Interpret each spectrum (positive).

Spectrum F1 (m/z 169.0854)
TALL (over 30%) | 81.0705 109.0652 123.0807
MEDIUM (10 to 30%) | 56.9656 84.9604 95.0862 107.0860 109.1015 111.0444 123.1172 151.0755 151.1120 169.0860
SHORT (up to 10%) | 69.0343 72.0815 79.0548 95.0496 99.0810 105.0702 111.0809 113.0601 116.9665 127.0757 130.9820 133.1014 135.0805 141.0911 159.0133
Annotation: Ion C9H13O3+, likely [M+H]+ of C9H12O3; structure open.
Possible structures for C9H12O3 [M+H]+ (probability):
  3-methyl-2-(3-oxobutyl)-2H-furan-5-one, CC(=O)CCC1OC(=O)C=C1C (18%)
  3,5-dimethyl-5-(2-oxopropyl)furan-2-one, CC(=O)CC1(C)C=C(C)C(=O)O1 (14%)
  CC(=O)CCC1=C(C)COC1=O (in silico) (7%)
  CC(=O)CC1OC(=O)C(C)=C1C (in silico) (3%)
  none of these (58%)

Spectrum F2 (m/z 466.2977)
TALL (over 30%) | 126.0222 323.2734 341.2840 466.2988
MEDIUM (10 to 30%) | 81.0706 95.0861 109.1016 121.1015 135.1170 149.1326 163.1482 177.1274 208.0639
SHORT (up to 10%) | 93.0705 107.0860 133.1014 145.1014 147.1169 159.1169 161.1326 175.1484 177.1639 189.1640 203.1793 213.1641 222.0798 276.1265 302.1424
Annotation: [M+H-H2O]+, C26H45NO5S, CC(CCC(=O)NCCS(=O)(=O)O)C1CCC2C3CCC4CC(O)CCC4(C)C3CCC12C, Taurolithocholic acid [level 2].

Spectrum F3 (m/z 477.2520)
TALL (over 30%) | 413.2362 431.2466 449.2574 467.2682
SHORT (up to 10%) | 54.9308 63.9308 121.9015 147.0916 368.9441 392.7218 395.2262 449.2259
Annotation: Not annotated.

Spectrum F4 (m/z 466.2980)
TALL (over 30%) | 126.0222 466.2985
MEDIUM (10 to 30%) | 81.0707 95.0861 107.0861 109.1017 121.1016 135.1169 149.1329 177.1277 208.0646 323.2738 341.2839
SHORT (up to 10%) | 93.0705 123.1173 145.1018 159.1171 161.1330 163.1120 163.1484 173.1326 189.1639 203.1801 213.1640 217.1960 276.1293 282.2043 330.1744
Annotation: C26H45NO5S, seen as [M+H-H2O]+. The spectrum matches Taurolithocholic acid, O=C(CCC(C)C1CCC2C3CCC4CC(O)CCC4(C)C3CCC12C)NCCS(=O)(=O)O (MSI level 2).

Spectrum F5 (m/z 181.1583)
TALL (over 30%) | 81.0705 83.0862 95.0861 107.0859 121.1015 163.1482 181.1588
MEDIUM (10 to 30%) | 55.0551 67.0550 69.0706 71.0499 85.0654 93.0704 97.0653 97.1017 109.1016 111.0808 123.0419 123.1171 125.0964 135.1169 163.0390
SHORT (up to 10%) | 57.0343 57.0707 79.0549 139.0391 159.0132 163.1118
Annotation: Composition C12H21O+; not identified further.

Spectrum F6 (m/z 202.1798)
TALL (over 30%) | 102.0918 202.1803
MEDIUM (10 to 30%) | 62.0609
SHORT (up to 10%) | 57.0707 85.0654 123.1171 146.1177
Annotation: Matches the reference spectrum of 4-Hydroxy-1-(2-hydroxyethyl)-2,2,6,6-tetramethylpiperidine. Formula C11H23NO2, ion [M+H]+, structure CC1(C)CC(O)CC(C)(C)N1CCO.

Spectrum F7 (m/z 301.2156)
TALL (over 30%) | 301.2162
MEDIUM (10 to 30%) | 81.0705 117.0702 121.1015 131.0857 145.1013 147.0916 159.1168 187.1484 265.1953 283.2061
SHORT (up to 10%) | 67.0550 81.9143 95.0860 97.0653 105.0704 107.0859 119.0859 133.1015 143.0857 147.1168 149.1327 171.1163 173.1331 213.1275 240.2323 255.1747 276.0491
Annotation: Composition C20H29O2+; not identified further.

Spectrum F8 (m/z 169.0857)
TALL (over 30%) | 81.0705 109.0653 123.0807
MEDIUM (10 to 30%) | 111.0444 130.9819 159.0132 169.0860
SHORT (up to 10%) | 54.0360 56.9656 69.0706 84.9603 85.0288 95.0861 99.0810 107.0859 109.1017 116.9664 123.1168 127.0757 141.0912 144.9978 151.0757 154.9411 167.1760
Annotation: Ion C9H13O3+, likely [M+H]+ of C9H12O3; structure open.
Possible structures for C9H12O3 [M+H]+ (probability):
  3-methyl-2-(3-oxobutyl)-2H-furan-5-one, CC(=O)CCC1OC(=O)C=C1C (18%)
  3,5-dimethyl-5-(2-oxopropyl)furan-2-one, CC(=O)CC1(C)C=C(C)C(=O)O1 (14%)
  CC(=O)CCC1=C(C)COC1=O (in silico) (7%)
  CC(=O)CC1OC(=O)C(C)=C1C (in silico) (3%)
  none of these (58%)

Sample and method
Acquired on: Q Exactive
Preparation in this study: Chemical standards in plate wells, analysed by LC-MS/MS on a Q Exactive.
Study design: Chemical standards on a plate were run to build reference MS/MS spectra for a GNPS library using the MSMS-Chooser workflow. These are re-run samples from plate 2 after an instrument repair. There is no biological comparison.
Method: Q Exactive, re-run after instrument repair
Run type: standard
Material: chemical standards (plate 2)
Project: MSMS-Chooser - GNPS00002 CORRECT
